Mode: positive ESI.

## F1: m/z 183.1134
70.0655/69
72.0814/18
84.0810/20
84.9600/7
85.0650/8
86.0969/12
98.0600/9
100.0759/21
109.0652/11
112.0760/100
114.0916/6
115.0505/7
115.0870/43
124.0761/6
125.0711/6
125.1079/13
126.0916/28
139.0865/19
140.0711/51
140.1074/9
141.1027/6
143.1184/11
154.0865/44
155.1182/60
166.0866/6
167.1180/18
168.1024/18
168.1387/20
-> Best ion formula, uncertain: C9H15N2O2+. Confidence 0.76. Retention time: 0.7 min.
Peak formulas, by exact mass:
70.0655 = C4H8N+
72.0814 = C4H10N+
84.0810 = C5H10N+ (C4H5NO2 lost)
85.0650 = C5H9O+ (C4H6N2O lost)
86.0969 = C5H12N+ (C4H3NO2 lost)
98.0600 = C5H8NO+ (C4H7NO lost)
100.0759 = C5H10NO+ (C4H5NO lost)
109.0652 = C7H9O+ (C2H6N2O lost)
112.0760 = C6H10NO+ (C3H5NO lost)
114.0916 = C6H12NO+ (C3H3NO lost)
115.0505 = C4H7N2O2+ (C5H8 lost)
115.0870 = C5H11N2O+ (C4H4O lost)
124.0761 = C7H10NO+ (C2H5NO lost)
125.0711 = C6H9N2O+ (C3H6O lost)
125.1079 = C7H13N2+ (C2H2O2 lost)
126.0916 = C7H12NO+ (C2H3NO lost)
139.0865 = C7H11N2O+ (C2H4O lost)
140.0711 = C7H10NO2+ (C2H5N lost)
140.1074 = C8H14NO+ (HNCO lost)
141.1027 = C7H13N2O+ (C2H2O lost)
154.0865 = C8H12NO2+ (CH3N lost)
155.1182 = C8H15N2O+ (CO lost)
166.0866 = C9H12NO2+ (NH3 lost)

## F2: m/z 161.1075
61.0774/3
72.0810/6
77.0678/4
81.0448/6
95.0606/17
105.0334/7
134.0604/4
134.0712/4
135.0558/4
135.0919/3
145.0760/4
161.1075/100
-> Composition C10H13N2+; not identified further. Confidence 0.96. Retention time: 0.7 min.
Peak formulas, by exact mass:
72.0810 = C4H10N+ (C6H3N lost)
81.0448 = C4H5N2+ (C6H8 lost)
95.0606 = C5H7N2+ (C5H6 lost)
135.0919 = C8H11N2+ (C2H2 lost)
145.0760 = C9H9N2+ (CH4 lost)
161.1075 = C10H13N2+ precursor
Structure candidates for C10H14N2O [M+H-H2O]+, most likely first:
Nikethamide, CCN(CC)C(=O)c1cccnc1, p=0.28
N-(3-aminopropyl)benzamide, NCCCNC(=O)c1ccccc1, p=0.06
none of these, p=0.66

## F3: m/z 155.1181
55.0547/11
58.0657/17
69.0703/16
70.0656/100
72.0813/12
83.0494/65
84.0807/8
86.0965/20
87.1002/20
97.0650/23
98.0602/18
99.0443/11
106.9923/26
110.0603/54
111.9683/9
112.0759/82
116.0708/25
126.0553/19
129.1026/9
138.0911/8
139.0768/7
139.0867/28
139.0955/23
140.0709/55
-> Composition C8H15N2O+; not identified further. Confidence 0.99. Retention time: 0.7 min.
Peak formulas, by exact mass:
55.0547 = C4H7+
58.0657 = C3H8N+ (C5H7NO lost)
69.0703 = C5H9+ (C3H6N2O lost)
70.0656 = C4H8N+ (C4H7NO lost)
72.0813 = C4H10N+ (C4H5NO lost)
83.0494 = C5H7O+ (C3H8N2 lost)
84.0807 = C5H10N+ (C3H5NO lost)
86.0965 = C5H12N+ (C3H3NO lost)
97.0650 = C6H9O+ (C2H6N2 lost)
98.0602 = C5H8NO+ (C3H7N lost)
110.0603 = C6H8NO+ (C2H7N lost)
112.0759 = C6H10NO+ (C2H5N lost)
129.1026 = C6H13N2O+ (C2H2 lost)
138.0911 = C8H12NO+ (NH3 lost)
139.0867 = C7H11N2O+ (CH4 lost)

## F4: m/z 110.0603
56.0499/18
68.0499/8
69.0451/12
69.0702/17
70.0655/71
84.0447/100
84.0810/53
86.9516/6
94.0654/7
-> Composition C6H8NO+; not identified further. Confidence 1.00. Retention time: 0.7 min.
Peak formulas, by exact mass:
56.0499 = C3H6N+ (C3H2O lost)
68.0499 = C4H6N+ (C2H2O lost)
84.0447 = C4H6NO+ (C2H2 lost)

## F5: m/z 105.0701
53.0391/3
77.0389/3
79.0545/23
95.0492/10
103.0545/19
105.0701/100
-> Composition C8H9+; not identified further. Confidence 1.00. Retention time: 0.7 min.
Peak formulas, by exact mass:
53.0391 = C4H5+ (C4H4 lost)
77.0389 = C6H5+ (C2H4 lost)
79.0545 = C6H7+ (C2H2 lost)
105.0701 = C8H9+ precursor

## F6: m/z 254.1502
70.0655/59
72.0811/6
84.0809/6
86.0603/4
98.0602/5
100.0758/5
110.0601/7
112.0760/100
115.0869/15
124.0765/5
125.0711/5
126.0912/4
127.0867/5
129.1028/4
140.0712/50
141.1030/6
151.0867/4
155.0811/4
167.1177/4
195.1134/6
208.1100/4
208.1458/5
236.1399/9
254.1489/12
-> Ion C12H20N3O3+, likely [M+H]+ of C12H19N3O3; structure open. Class: Carboxylic acids and derivatives. Confidence 0.90. Retention time: 0.7 min.
Peak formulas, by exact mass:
70.0655 = C4H8N+
72.0811 = C4H10N+
84.0809 = C5H10N+
86.0603 = C4H8NO+
98.0602 = C5H8NO+
100.0758 = C5H10NO+
110.0601 = C6H8NO+
112.0760 = C6H10NO+
115.0869 = C5H11N2O+
124.0765 = C7H10NO+
125.0711 = C6H9N2O+
126.0912 = C7H12NO+
127.0867 = C6H11N2O+
129.1028 = C6H13N2O+
140.0712 = C7H10NO2+
141.1030 = C7H13N2O+
151.0867 = C8H11N2O+
155.0811 = C7H11N2O2+ (C5H9NO lost)
167.1177 = C9H15N2O+ (C3H5NO2 lost)
195.1134 = C10H15N2O2+ (C2H5NO lost)
208.1458 = C11H18N3O+ (CH2O2 lost)
236.1399 = C12H18N3O2+ (H2O lost)
254.1489 = C12H20N3O3+ precursor
Structure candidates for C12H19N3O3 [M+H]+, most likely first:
CC(=O)N1CCCC1C(=O)N1CCCC1C(N)=O, p=0.49
CC=C(NC(=O)C1CCCN1C(C)=O)C(=O)NC, p=0.03
none of these, p=0.48

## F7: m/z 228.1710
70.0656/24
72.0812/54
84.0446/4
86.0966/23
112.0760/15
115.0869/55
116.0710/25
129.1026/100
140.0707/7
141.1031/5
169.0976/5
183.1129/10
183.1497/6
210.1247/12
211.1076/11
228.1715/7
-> Best ion formula, uncertain: C11H22N3O2+. Class: Carboxylic acids and derivatives. Confidence 0.87. Retention time: 0.7 min.
Peak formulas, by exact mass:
70.0656 = C4H8N+
72.0812 = C4H10N+
84.0446 = C4H6NO+
86.0966 = C5H12N+
112.0760 = C6H10NO+
115.0869 = C5H11N2O+
116.0710 = C5H10NO2+
129.1026 = C6H13N2O+ (C5H9NO lost)
140.0707 = C7H10NO2+ (C4H12N2 lost)
141.1031 = C7H13N2O+ (C4H9NO lost)
169.0976 = C8H13N2O2+ (C3H9N lost)
183.1129 = C9H15N2O2+ (C2H7N lost)
183.1497 = C10H19N2O+ (CH3NO lost)
228.1715 = C11H22N3O2+ precursor

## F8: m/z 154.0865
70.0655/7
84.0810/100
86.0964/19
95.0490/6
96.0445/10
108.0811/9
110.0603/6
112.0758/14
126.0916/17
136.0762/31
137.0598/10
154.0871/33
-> Composition C8H12NO2+; not identified further. Confidence 1.00. Retention time: 0.8 min.
Peak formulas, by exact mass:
70.0655 = C4H8N+ (C4H4O2 lost)
84.0810 = C5H10N+ (C3H2O2 lost)
95.0490 = C6H7O+ (C2H5NO lost)
96.0445 = C5H6NO+ (C3H6O lost)
108.0811 = C7H10N+ (CH2O2 lost)
110.0603 = C6H8NO+ (C2H4O lost)
112.0758 = C6H10NO+ (C2H2O lost)
126.0916 = C7H12NO+ (CO lost)
136.0762 = C8H10NO+ (H2O lost)
137.0598 = C8H9O2+ (NH3 lost)
154.0871 = C8H12NO2+ precursor

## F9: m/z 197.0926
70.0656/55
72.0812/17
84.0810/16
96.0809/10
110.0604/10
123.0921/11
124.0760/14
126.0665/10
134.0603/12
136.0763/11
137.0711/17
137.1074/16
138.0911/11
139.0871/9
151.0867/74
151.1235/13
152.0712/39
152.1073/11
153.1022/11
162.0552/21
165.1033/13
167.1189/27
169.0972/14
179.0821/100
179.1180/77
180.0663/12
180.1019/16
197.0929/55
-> Composition C9H13N2O3+; not identified further. Confidence 0.91. Retention time: 0.7 min.
Peak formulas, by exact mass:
70.0656 = C4H8N+
72.0812 = C4H10N+
84.0810 = C5H10N+
96.0809 = C6H10N+
110.0604 = C6H8NO+ (C3H5NO2 lost)
123.0921 = C7H11N2+ (C2H2O3 lost)
124.0760 = C7H10NO+ (C2H3NO2 lost)
134.0603 = C8H8NO+ (CH5NO2 lost)
136.0763 = C8H10NO+ (CH3NO2 lost)
137.0711 = C7H9N2O+ (C2H4O2 lost)
138.0911 = C8H12NO+ (CHNO2 lost)
139.0871 = C7H11N2O+ (C2H2O2 lost)
151.0867 = C8H11N2O+ (CH2O2 lost)
152.0712 = C8H10NO2+ (CH3NO lost)
153.1022 = C8H13N2O+ (CO2 lost)
162.0552 = C9H8NO2+ (H2O + NH3 lost)
169.0972 = C8H13N2O2+ (CO lost)
179.0821 = C9H11N2O2+ (H2O lost)
180.0663 = C9H10NO3+ (NH3 lost)
197.0929 = C9H13N2O3+ precursor

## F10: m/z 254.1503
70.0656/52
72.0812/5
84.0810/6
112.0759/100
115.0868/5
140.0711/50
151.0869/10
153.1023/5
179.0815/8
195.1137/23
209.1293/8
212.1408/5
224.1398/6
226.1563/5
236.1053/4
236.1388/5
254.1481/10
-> Ion C12H20N3O3+, likely [M+H]+ of C12H19N3O3; structure open. Class: Carboxylic acids and derivatives. Confidence 0.89. Retention time: 0.8 min.
Peak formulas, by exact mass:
70.0656 = C4H8N+
72.0812 = C4H10N+
84.0810 = C5H10N+
112.0759 = C6H10NO+
115.0868 = C5H11N2O+
140.0711 = C7H10NO2+
151.0869 = C8H11N2O+
153.1023 = C8H13N2O+
179.0815 = C9H11N2O2+ (C3H9NO lost)
195.1137 = C10H15N2O2+ (C2H5NO lost)
209.1293 = C11H17N2O2+ (CH3NO lost)
224.1398 = C11H18N3O2+ (CH2O lost)
226.1563 = C11H20N3O2+ (CO lost)
254.1481 = C12H20N3O3+ precursor
Structure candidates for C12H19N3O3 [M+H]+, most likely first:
CC(=O)N1CCCC1C(=O)N1CCCC1C(N)=O, p=0.49
CC=C(NC(=O)C1CCCN1C(C)=O)C(=O)NC, p=0.03
none of these, p=0.48

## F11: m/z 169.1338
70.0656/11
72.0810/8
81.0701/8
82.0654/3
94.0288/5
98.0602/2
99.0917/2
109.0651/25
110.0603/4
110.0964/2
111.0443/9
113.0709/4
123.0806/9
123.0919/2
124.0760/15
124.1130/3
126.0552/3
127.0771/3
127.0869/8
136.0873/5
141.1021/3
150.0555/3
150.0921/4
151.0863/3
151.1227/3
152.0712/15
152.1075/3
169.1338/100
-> Composition C9H17N2O+; not identified further. May be an in-source fragment. Confidence 0.99. Retention time: 0.7 min.
Peak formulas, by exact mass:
70.0656 = C4H8N+ (C5H9NO lost)
72.0810 = C4H10N+ (C5H7NO lost)
81.0701 = C6H9+ (C3H8N2O lost)
82.0654 = C5H8N+ (C4H9NO lost)
98.0602 = C5H8NO+ (C4H9N lost)
99.0917 = C5H11N2+ (C4H6O lost)
109.0651 = C7H9O+ (C2H8N2 lost)
110.0603 = C6H8NO+ (C3H9N lost)
110.0964 = C7H12N+ (C2H5NO lost)
113.0709 = C5H9N2O+ (C4H8 lost)
123.0806 = C8H11O+ (CH6N2 lost)
123.0919 = C7H11N2+ (C2H6O lost)
124.0760 = C7H10NO+ (C2H7N lost)
124.1130 = C8H14N+ (CH3NO lost)
127.0869 = C6H11N2O+ (C3H6 lost)
141.1021 = C7H13N2O+ (C2H4 lost)
151.1227 = C9H15N2+ (H2O lost)
152.1075 = C9H14NO+ (NH3 lost)
169.1338 = C9H17N2O+ precursor

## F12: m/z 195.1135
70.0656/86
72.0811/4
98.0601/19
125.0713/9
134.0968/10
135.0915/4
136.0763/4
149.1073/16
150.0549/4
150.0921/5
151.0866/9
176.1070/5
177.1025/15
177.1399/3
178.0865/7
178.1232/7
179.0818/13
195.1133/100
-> Composition C10H15N2O2+; not identified further. Confidence 0.99. Retention time: 0.8 min.
Peak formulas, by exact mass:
70.0656 = C4H8N+
72.0811 = C4H10N+
98.0601 = C5H8NO+ (C5H7NO lost)
125.0713 = C6H9N2O+ (C4H6O lost)
134.0968 = C9H12N+ (CH3NO2 lost)
135.0915 = C8H11N2+ (C2H4O2 lost)
136.0763 = C8H10NO+ (C2H5NO lost)
149.1073 = C9H13N2+ (CH2O2 lost)
150.0549 = C8H8NO2+ (C2H7N lost)
150.0921 = C9H12NO+ (CH3NO lost)
151.0866 = C8H11N2O+ (C2H4O lost)
177.1025 = C10H13N2O+ (H2O lost)
178.0865 = C10H12NO2+ (NH3 lost)
179.0818 = C9H11N2O2+ (CH4 lost)
195.1133 = C10H15N2O2+ precursor

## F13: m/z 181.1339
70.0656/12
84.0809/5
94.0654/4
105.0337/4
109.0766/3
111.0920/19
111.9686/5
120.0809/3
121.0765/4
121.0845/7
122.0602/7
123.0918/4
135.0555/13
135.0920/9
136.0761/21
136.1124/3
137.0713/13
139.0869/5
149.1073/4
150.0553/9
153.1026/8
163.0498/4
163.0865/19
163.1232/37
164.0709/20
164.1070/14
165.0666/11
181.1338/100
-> Composition C10H17N2O+; not identified further. Confidence 0.99. Retention time: 0.7 min.
Peak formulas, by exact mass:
70.0656 = C4H8N+
84.0809 = C5H10N+ (C5H7NO lost)
94.0654 = C6H8N+ (C4H9NO lost)
109.0766 = C6H9N2+ (C4H8O lost)
111.0920 = C6H11N2+ (C4H6O lost)
120.0809 = C8H10N+ (C2H7NO lost)
121.0765 = C7H9N2+ (C3H8O lost)
122.0602 = C7H8NO+ (C3H9N lost)
123.0918 = C7H11N2+ (C3H6O lost)
135.0920 = C8H11N2+ (C2H6O lost)
136.0761 = C8H10NO+ (C2H7N lost)
136.1124 = C9H14N+ (CH3NO lost)
137.0713 = C7H9N2O+ (C3H8 lost)
139.0869 = C7H11N2O+ (C3H6 lost)
149.1073 = C9H13N2+ (CH4O lost)
153.1026 = C8H13N2O+ (C2H4 lost)
163.1232 = C10H15N2+ (H2O lost)
164.1070 = C10H14NO+ (NH3 lost)
181.1338 = C10H17N2O+ precursor

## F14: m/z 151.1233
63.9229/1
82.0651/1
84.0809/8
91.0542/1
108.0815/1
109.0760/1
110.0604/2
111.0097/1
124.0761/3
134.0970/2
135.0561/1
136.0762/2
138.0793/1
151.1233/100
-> Composition C9H15N2+; not identified further. Confidence 0.99. Retention time: 0.8 min.
Peak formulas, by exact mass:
82.0651 = C5H8N+ (C4H7N lost)
84.0809 = C5H10N+ (C4H5N lost)
91.0542 = C7H7+ (C2H8N2 lost)
108.0815 = C7H10N+ (C2H5N lost)
109.0760 = C6H9N2+ (C3H6 lost)
134.0970 = C9H12N+ (NH3 lost)
151.1233 = C9H15N2+ precursor

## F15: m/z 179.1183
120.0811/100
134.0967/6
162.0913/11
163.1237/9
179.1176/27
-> Composition C10H15N2O+; not identified further. May be an in-source fragment. Confidence 1.00. Retention time: 0.7 min.
Peak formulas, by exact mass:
120.0811 = C8H10N+ (C2H5NO lost)
134.0967 = C9H12N+ (CH3NO lost)
162.0913 = C10H12NO+ (NH3 lost)
179.1176 = C10H15N2O+ precursor

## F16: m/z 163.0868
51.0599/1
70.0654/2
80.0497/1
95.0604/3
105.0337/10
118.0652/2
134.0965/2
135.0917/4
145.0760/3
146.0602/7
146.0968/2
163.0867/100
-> Composition C9H11N2O+; not identified further. Confidence 0.99. Retention time: 0.7 min.
Peak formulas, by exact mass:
70.0654 = C4H8N+ (C5H3NO lost)
80.0497 = C5H6N+ (C4H5NO lost)
95.0604 = C5H7N2+ (C4H4O lost)
105.0337 = C7H5O+ (C2H6N2 lost)
118.0652 = C8H8N+ (CH3NO lost)
135.0917 = C8H11N2+ (CO lost)
145.0760 = C9H9N2+ (H2O lost)
146.0602 = C9H8NO+ (NH3 lost)
163.0867 = C9H11N2O+ precursor

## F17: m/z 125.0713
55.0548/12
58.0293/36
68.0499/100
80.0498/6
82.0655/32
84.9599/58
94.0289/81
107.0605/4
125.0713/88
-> Ion C6H9N2O+, likely [M+H]+ of C6H8N2O; structure open. Confidence 0.98. Retention time: 0.8 min.
Peak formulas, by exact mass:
55.0548 = C4H7+ (C2H2N2O lost)
58.0293 = C2H4NO+ (C4H5N lost)
68.0499 = C4H6N+ (C2H3NO lost)
80.0498 = C5H6N+ (CH3NO lost)
82.0655 = C5H8N+ (HNCO lost)
94.0289 = C5H4NO+ (CH5N lost)
107.0605 = C6H7N2+ (H2O lost)
125.0713 = C6H9N2O+ precursor
Structure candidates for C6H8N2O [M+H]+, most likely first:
N-methyl-1H-pyrrole-2-carboxamide, CNC(=O)c1ccc[nH]1, p=0.31
none of these, p=0.69

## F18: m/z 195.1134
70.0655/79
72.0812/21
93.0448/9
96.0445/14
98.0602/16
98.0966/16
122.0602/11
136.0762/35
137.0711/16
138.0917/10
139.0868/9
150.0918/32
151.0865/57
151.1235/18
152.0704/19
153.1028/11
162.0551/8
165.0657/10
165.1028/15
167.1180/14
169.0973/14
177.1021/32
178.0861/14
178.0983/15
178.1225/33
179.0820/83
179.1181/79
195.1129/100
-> Composition C10H15N2O2+; not identified further. Confidence 0.91. Retention time: 0.7 min.
Peak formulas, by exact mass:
70.0655 = C4H8N+
72.0812 = C4H10N+
93.0448 = C5H5N2+
96.0445 = C5H6NO+ (C5H9NO lost)
98.0602 = C5H8NO+ (C5H7NO lost)
98.0966 = C6H12N+ (C4H3NO2 lost)
122.0602 = C7H8NO+ (C3H7NO lost)
136.0762 = C8H10NO+ (C2H5NO lost)
137.0711 = C7H9N2O+ (C3H6O lost)
138.0917 = C8H12NO+ (C2H3NO lost)
139.0868 = C7H11N2O+ (C3H4O lost)
150.0918 = C9H12NO+ (CH3NO lost)
151.0865 = C8H11N2O+ (C2H4O lost)
151.1235 = C9H15N2+ (CO2 lost)
152.0704 = C8H10NO2+ (C2H5N lost)
153.1028 = C8H13N2O+ (C2H2O lost)
165.0657 = C8H9N2O2+ (C2H6 lost)
165.1028 = C9H13N2O+ (CH2O lost)
167.1180 = C9H15N2O+ (CO lost)
169.0973 = C8H13N2O2+ (C2H2 lost)
177.1021 = C10H13N2O+ (H2O lost)
178.0861 = C10H12NO2+ (NH3 lost)
179.0820 = C9H11N2O2+ (CH4 lost)
195.1129 = C10H15N2O2+ precursor

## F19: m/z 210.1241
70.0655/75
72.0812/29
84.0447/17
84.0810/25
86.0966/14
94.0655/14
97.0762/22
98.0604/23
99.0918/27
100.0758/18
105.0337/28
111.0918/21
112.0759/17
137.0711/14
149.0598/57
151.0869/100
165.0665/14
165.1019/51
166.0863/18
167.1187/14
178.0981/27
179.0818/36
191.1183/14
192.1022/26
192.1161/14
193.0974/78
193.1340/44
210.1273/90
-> Composition C10H16N3O2+; not identified further. Confidence 0.99. Retention time: 0.8 min.
Peak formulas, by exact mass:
70.0655 = C4H8N+
72.0812 = C4H10N+
84.0447 = C4H6NO+
84.0810 = C5H10N+
86.0966 = C5H12N+
94.0655 = C6H8N+
97.0762 = C5H9N2+
98.0604 = C5H8NO+
99.0918 = C5H11N2+
100.0758 = C5H10NO+
105.0337 = C7H5O+
111.0918 = C6H11N2+ (C4H5NO2 lost)
112.0759 = C6H10NO+ (C4H6N2O lost)
137.0711 = C7H9N2O+ (C3H7NO lost)
149.0598 = C9H9O2+ (CH7N3 lost)
151.0869 = C8H11N2O+ (C2H5NO lost)
165.0665 = C8H9N2O2+ (C2H7N lost)
165.1019 = C9H13N2O+ (CH3NO lost)
166.0863 = C9H12NO2+ (CH4N2 lost)
167.1187 = C9H15N2O+ (HNCO lost)
178.0981 = C9H12N3O+ (CH4O lost)
179.0818 = C9H11N2O2+ (CH5N lost)
193.0974 = C10H13N2O2+ (NH3 lost)

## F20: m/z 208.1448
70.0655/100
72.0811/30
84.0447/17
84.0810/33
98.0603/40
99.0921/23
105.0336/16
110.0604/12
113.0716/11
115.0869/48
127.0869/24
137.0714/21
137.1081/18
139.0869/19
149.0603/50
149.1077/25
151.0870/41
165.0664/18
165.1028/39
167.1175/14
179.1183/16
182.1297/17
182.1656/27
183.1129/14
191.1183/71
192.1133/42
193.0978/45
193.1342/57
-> Best ion formula, uncertain: C11H18N3O+. Confidence 0.66. Retention time: 0.7 min.
Peak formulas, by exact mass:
70.0655 = C4H8N+
72.0811 = C4H10N+
84.0447 = C4H6NO+
84.0810 = C5H10N+
98.0603 = C5H8NO+
99.0921 = C5H11N2+
105.0336 = C7H5O+
110.0604 = C6H8NO+ (C5H10N2 lost)
113.0716 = C5H9N2O+ (C6H9N lost)
115.0869 = C5H11N2O+ (C6H7N lost)
127.0869 = C6H11N2O+ (C5H7N lost)
137.0714 = C7H9N2O+ (C4H9N lost)
137.1081 = C8H13N2+ (C3H5NO lost)
139.0869 = C7H11N2O+ (C4H7N lost)
149.1077 = C9H13N2+ (C2H5NO lost)
151.0870 = C8H11N2O+ (C3H7N lost)
165.1028 = C9H13N2O+ (C2H5N lost)
167.1175 = C9H15N2O+ (C2H3N lost)
179.1183 = C10H15N2O+ (CH3N lost)
182.1297 = C9H16N3O+ (C2H2 lost)
191.1183 = C11H15N2O+ (NH3 lost)
192.1133 = C10H14N3O+ (CH4 lost)

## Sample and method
Sample origin: Homo sapiens
Instrument: Q Exactive
Treatment: hydrogen peroxide bleaching
Method: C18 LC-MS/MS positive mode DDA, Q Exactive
Material: tooth crown (enamel and dentin)
Project: phase 3 300 human teeth samples
Keywords: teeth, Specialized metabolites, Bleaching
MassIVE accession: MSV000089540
